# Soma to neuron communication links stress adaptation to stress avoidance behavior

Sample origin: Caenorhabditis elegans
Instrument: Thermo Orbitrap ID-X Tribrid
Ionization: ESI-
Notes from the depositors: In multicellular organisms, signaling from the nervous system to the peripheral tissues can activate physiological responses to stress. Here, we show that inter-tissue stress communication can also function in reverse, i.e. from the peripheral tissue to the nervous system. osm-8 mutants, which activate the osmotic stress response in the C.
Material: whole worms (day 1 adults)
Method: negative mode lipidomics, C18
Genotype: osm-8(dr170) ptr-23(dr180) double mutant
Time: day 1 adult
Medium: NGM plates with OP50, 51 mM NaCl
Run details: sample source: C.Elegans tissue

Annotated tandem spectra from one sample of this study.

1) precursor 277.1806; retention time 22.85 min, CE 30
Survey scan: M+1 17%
strong (>30%): 277.1823 [C17H25O3- (precursor)]
medium (5-30%): 59.0138 [C2H3O2-] 95.9904 220.1765
Ion formula C17H25O3-; adduct and structure open.

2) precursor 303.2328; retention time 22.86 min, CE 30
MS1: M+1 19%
strong (>30%): 303.2345 [C20H31O2- (precursor)] 59.0137 [C2H3O2-] 121.0295 [C7H5O2-] 174.0350
Ion formula C20H31O2-; adduct and structure open.

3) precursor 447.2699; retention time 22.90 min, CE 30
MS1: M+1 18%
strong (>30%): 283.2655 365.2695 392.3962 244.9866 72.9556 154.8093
Unknown.
